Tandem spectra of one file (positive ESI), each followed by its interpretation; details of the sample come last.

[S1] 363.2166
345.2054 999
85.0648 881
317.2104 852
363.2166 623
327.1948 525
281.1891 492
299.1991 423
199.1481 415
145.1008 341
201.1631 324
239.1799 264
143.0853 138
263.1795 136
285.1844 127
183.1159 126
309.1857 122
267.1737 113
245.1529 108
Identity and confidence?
Main product ions: 345.2054 C21H29O4+, 317.2104 C20H29O3+, 85.0648 C5H9O+. Likely formula C21H30O5 ([M+H]+, ion C21H31O5+). Likely class: Steroids and steroid derivatives. Estimated probability 0.91. Elutes at 173 s.
Structure candidates for C21H30O5 [M+H]+, most likely first: 5beta-Dihydroaldosterone, CC12CCC(=O)CC1CCC1C2C(O)CC2(C=O)C(C(=O)CO)CCC12, p=0.10; CC(=O)C1CCC2C3CCC4CC(=O)CCC4(C)C3C(O)CC12C(=O)O, p=0.05; none of these, p=0.85

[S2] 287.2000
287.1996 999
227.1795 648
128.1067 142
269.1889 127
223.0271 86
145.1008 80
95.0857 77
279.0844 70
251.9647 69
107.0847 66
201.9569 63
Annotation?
Assigned ions: 269.1889 C19H25O+, 227.1795 C17H23+, 145.1008 C11H13+, 107.0847 C8H11+, 95.0857 C7H11+. Composition C19H27O2+; not identified further. Estimated probability 0.97. Elutes at 160 s.
Structure candidates for C19H26O2 [M+H]+, most likely first: 10-[(E)-non-1-enyl]tricyclo[5.2.1.04,10]dec-5-ene-2,9-dione, CCCCCCCC=CC12C3C=CC1CC(=O)C2C(=O)C3, p=0.11; CCCCC1=C2C3=C(C)C(=O)CC3CC2(O)C2CCCC12, p=0.04; none of these, p=0.85

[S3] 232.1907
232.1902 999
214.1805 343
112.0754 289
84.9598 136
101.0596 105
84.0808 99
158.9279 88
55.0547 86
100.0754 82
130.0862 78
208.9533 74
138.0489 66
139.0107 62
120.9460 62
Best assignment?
Fragments: 214.1805 C12H24NO2+, 112.0754 C6H10NO+, 101.0596 C5H9O2+. Likely formula C12H25NO3 ([M+H]+, ion C12H26NO3+). Estimated probability 0.94. Elutes at 162 s.

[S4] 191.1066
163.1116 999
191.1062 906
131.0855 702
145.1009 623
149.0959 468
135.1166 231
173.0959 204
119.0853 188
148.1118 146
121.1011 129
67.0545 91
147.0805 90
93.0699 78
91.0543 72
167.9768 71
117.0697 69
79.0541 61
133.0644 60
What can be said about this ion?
Fragments: 163.1116 C11H15O+, 145.1009 C11H13+, 131.0855 C10H11+. Composition C12H15O2+; not identified further. May be an in-source fragment. Estimated probability 1.00. Elutes at 161 s.

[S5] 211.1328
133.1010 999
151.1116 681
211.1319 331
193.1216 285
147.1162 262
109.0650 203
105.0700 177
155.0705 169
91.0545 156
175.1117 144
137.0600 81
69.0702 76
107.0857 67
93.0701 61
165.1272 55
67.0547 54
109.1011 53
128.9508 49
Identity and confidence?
Neutral losses: H2O (water) to 193.1216, C2H4O2 (acetic acid) to 151.1116. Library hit: Jasmonic acid; C12H18O3; [M+H]+; CCC=CCC1C(=O)CCC1CC(=O)O. Belongs to Lipids and lipid-like molecules > Fatty Acyls. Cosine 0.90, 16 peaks. Elutes at 162 s.

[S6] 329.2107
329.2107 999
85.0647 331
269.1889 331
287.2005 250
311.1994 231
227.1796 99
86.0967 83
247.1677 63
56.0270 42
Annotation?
Precursor ion composition C21H29O3+; no structure assigned. Elutes at 159 s.

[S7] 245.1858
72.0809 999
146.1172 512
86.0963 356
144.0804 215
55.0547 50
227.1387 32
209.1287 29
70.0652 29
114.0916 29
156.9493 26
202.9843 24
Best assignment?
Main product ions: 146.1172 C7H16NO2+, 86.0963 C5H12N+, 72.0809 C4H10N+, 55.0547 C4H7+. Likely formula C12H24N2O3 ([M+H]+, ion C12H25N2O3+). Likely class: Carboxylic acids and derivatives. Estimated probability 0.97. Elutes at 163 s.

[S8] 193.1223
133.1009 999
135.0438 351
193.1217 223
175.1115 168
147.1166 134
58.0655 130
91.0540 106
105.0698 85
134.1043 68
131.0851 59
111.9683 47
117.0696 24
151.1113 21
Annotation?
Assigned ions: 175.1115 C12H15O+, 135.0438 C8H7O2+, 133.1009 C10H13+. Composition C12H17O2+; not identified further. Estimated probability 1.00. Elutes at 156 s.
Structure candidates for C12H16O2 [M+H]+, most likely first: CC(=O)OC1CC2CC1C1CC=CC21, p=0.22; C=C(C)C1C=CC2(C)OC(=O)CC2C1, p=0.06; none of these, p=0.72

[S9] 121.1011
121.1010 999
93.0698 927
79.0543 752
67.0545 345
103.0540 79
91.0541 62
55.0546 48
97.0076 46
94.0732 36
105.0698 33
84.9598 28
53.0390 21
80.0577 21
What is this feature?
Fragment formulas: 93.0698 C7H9+, 91.0541 C7H7+, 79.0543 C6H7+, 67.0545 C5H7+, 55.0546 C4H7+. Composition C9H13+; not identified further. Estimated probability 1.00. Elutes at 161 s.

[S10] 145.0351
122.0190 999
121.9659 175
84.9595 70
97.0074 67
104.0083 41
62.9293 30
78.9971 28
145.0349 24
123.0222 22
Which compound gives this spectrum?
No annotation. Elutes at 165 s.

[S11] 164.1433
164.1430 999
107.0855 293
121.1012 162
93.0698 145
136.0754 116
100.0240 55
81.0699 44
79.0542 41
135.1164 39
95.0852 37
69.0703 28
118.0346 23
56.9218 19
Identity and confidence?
Peaks explained: 121.1012 C9H13+, 107.0855 C8H11+. Composition C11H18N+; not identified further. Estimated probability 0.96. Elutes at 174 s.

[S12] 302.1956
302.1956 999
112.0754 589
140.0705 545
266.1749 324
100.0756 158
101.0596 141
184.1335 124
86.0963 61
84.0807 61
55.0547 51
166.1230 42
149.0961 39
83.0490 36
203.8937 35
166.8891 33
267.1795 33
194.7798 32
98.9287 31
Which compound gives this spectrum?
Fragment formulas: 266.1749 C15H24NO3+, 140.0705 C7H10NO2+, 112.0754 C6H10NO+. Likely formula C15H27NO5 ([M+H]+, ion C15H28NO5+). Estimated probability 0.92. Elutes at 157 s.

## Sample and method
Organism: Rattus
MS platform: Q Exactive
Preparation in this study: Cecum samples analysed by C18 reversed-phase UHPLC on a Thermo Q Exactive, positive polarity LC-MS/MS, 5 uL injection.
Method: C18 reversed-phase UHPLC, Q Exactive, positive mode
Material: cecum
Title: SEED - Rat Cecum
Tags: SEED, CMI, rat, cecum
